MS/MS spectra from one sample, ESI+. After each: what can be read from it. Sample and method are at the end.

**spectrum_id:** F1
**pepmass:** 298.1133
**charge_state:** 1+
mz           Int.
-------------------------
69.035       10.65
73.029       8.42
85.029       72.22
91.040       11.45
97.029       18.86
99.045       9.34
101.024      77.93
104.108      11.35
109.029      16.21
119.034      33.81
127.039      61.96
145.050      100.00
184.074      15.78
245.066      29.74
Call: Likely formula C10H16O9 ([M+NH4]+, ion C10H20NO9+). Confidence 0.97. Observed at 1.5 min.
Annotated peaks: 69.035 C4H5O+; 73.029 C3H5O2+; 85.029 C4H5O2+; 91.040 C3H7O3+; 97.029 C5H5O2+; 99.045 C5H7O2+; 101.024 C4H5O3+; 109.029 C6H5O2+; 119.034 C4H7O4+; 127.039 C6H7O3+; 145.050 C6H9O4+; 184.074 C9H12O4+•; 245.066 C10H13O7+ loss of 2 H2O + NH3

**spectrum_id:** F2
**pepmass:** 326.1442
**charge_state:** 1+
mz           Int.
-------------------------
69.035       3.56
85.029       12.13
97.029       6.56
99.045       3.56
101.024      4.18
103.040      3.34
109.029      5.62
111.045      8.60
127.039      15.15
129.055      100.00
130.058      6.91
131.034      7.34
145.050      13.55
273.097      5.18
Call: Likely formula C12H20O9 ([M+NH4]+, ion C12H24NO9+). Confidence 0.97. Observed at 1.5 min.
Annotated peaks: 85.029 C4H5O2+; 97.029 C5H5O2+; 101.024 C4H5O3+; 109.029 C6H5O2+; 111.045 C6H7O2+; 127.039 C6H7O3+; 129.055 C6H9O3+; 131.034 C5H7O4+; 145.050 C6H9O4+; 273.097 C12H17O7+ loss of 2 H2O + NH3

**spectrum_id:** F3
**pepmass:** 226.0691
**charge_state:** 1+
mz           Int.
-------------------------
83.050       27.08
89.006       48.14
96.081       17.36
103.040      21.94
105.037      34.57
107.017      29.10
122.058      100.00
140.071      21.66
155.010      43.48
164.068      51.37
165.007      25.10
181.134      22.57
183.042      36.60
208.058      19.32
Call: Ion formula C8H13NNaO5+; adduct and structure open. This ion alone may not settle the call. Confidence 0.96. Observed at 1.6 min.
Annotated peaks: 83.050 C5H7O+; 96.081 C6H10N+; 103.040 C4H7O3+; 122.058 C5H9NNaO+; 140.071 C7H10NO2+ loss of CH3NaO3; 164.068 C7H11NNaO2+ loss of CH2O3; 208.058 C8H11NNaO4+ loss of H2O

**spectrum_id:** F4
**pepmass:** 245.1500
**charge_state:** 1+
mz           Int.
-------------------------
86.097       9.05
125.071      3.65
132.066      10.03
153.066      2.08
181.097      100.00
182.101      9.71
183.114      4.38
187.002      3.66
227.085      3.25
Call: Likely formula C11H20N2O4 ([M+H]+, ion C11H21N2O4+). Class: Carboxylic acids and derivatives. Confidence 0.97. Observed at 1.7 min.
Possible structures for C11H20N2O4 [M+H]+ (probability): 0.10 CC(C)CC(N)C(=O)N1CC(O)CC1C(=O)O; 0.07 isoleucyl-hydroxyproline, CCC(C)C(N)C(=O)N1CC(O)CC1C(=O)O; 0.83 none of these
Annotated peaks: 86.097 C5H12N+; 132.066 C5H10NO3+; 181.097 C9H13N2O2+ loss of C2H8O2; 183.114 C9H15N2O2+ loss of C2H6O2

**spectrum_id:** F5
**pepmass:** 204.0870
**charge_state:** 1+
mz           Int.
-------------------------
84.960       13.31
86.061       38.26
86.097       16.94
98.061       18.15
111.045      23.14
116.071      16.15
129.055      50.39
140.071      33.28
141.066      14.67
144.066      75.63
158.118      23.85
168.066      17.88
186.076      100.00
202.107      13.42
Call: Ion formula C8H14NO5+; adduct and structure open. Confidence 1.00. Observed at 1.7 min.
Annotated peaks: 86.061 C4H8NO+; 86.097 C5H12N+; 98.061 C5H8NO+; 111.045 C6H7O2+ loss of C2H7NO3; 116.071 C5H10NO2+ loss of C3H4O3; 129.055 C6H9O3+ loss of C2H5NO2; 140.071 C7H10NO2+ loss of CH2O2 + H2O; 144.066 C6H10NO3+ loss of C2H4O2; 168.066 C8H10NO3+ loss of 2 H2O; 186.076 C8H12NO4+ loss of H2O

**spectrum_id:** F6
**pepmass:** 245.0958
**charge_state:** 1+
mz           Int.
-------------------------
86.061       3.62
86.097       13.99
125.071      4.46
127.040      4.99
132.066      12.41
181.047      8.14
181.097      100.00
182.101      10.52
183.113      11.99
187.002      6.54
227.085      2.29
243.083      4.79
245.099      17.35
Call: Likely formula C10H16N2O3S ([M+H]+, ion C10H17N2O3S+). Class: Carboxylic acids and derivatives. Confidence 0.95. Observed at 1.8 min.
Possible structures for C10H16N2O3S [M+H]+ (probability): 0.50 Cyclo(L-Pro-OMet), C[S+]([O-])CCC1NC(=O)C2CCCN2C1=O; 0.50 none of these
Annotated peaks: 86.097 C5H12N+; 125.071 C6H9N2O+; 127.040 C6H7O3+; 132.066 C5H10NO3+; 181.097 C9H13N2O2+ loss of CH4OS; 183.113 C9H15N2O2+ loss of CH2OS; 245.099 precursor

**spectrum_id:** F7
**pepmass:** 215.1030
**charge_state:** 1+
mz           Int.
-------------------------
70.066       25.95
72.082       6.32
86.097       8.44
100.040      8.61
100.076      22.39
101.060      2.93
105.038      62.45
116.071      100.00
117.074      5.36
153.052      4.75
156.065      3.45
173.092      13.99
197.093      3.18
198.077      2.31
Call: Likely formula C9H14N2O4 ([M+H]+, ion C9H15N2O4+). Class: Carboxylic acids and derivatives. Confidence 0.99. Observed at 1.8 min.
Possible structures for C9H14N2O4 [M+H]+ (probability): 0.50 1-(2-acetamidoacetyl)pyrrolidine-2-carboxylic acid, CC(=O)NCC(=O)N1CCCC1C(=O)O; 0.50 none of these
Annotated peaks: 70.066 C4H8N+; 72.082 C4H10N+; 86.097 C5H12N+; 100.040 C4H6NO2+; 100.076 C5H10NO+; 116.071 C5H10NO2+ loss of C4H5NO2; 173.092 C7H13N2O3+ loss of C2H2O

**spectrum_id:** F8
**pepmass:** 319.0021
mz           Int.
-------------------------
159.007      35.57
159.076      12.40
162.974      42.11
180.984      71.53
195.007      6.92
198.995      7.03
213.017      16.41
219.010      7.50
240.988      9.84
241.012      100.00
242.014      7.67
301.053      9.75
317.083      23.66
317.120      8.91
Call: No annotation. Observed at 1.8 min.

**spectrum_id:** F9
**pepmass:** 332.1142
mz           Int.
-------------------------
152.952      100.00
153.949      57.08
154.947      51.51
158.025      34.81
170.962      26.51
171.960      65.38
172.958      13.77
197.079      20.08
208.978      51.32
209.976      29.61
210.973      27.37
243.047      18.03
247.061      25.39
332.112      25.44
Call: Unassigned. Observed at 1.9 min.

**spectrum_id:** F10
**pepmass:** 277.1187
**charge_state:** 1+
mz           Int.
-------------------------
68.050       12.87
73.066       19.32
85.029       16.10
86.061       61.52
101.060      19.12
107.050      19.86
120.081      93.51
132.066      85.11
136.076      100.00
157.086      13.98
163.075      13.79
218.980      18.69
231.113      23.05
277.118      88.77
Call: Likely formula C14H16N2O4 ([M+H]+, ion C14H17N2O4+). Class: Carboxylic acids and derivatives. Confidence 0.95. Observed at 1.9 min.
Possible structures for C14H16N2O4 [M+H]+ (probability): 0.10 cyclo(3-Hydroxy-Pro-Tyr), O=C1NC(Cc2ccc(O)cc2)C(=O)N2CC(O)CC12; 0.90 none of these
Annotated peaks: 68.050 C4H6N+; 73.066 C4H9O+; 85.029 C4H5O2+; 86.061 C4H8NO+; 101.060 C5H9O2+; 107.050 C7H7O+; 120.081 C8H10N+; 132.066 C5H10NO3+; 136.076 C8H10NO+; 157.086 C8H13O3+; 163.075 C10H11O2+; 231.113 C13H15N2O2+ loss of CH2O2

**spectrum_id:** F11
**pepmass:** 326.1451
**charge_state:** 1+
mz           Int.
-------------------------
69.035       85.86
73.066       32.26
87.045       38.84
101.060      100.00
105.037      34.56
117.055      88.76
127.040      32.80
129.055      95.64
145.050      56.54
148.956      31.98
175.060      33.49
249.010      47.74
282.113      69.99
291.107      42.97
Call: Likely formula C12H20O9 ([M+NH4]+, ion C12H24NO9+). Confidence 0.92. Observed at 2.0 min.
Annotated peaks: 69.035 C4H5O+; 73.066 C4H9O+; 87.045 C4H7O2+; 101.060 C5H9O2+; 117.055 C5H9O3+; 127.040 C6H7O3+; 129.055 C6H9O3+; 145.050 C6H9O4+; 175.060 C7H11O5+; 291.107 C12H19O8+ loss of H2O + NH3

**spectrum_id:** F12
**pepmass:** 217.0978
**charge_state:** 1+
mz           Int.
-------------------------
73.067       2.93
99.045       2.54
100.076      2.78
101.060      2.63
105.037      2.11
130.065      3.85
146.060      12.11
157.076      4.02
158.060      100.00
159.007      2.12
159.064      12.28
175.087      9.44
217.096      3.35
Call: Ion formula C12H13N2O2+; adduct and structure open. Confidence 1.00. Observed at 2.0 min.
Possible structures (probability): 0.17 Bacilsubteramide A, CC(=O)NCCC1(O)C(=O)Nc2ccccc21 as [M+H-H2O]+; 0.03 CC(=O)NCC=C1C(=O)Nc2ccccc21 as [M+H]+ (in silico); 0.80 none of these
Annotated peaks: 146.060 C9H8NO+ loss of C3H5NO; 157.076 C10H9N2+ loss of C2H4O2; 158.060 C10H8NO+ loss of C2H5NO; 175.087 C10H11N2O+ loss of C2H2O; 217.096 precursor

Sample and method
Species: Fusarium fujikuroi
Mass spectrometer: Q Exactive
Study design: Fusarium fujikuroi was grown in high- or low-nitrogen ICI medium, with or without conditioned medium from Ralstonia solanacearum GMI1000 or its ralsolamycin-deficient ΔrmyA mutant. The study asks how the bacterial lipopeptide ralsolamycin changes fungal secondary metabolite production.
Material: culture extract
Treatment: conditioned medium of R. solanacearum GMI1000 (ralsolamycin producer)
Medium: low-nitrogen ICI medium (6 mM NH4NO3)
Data set: Fusarium
Keywords: Co-Culture 10% ICI 100% ICI
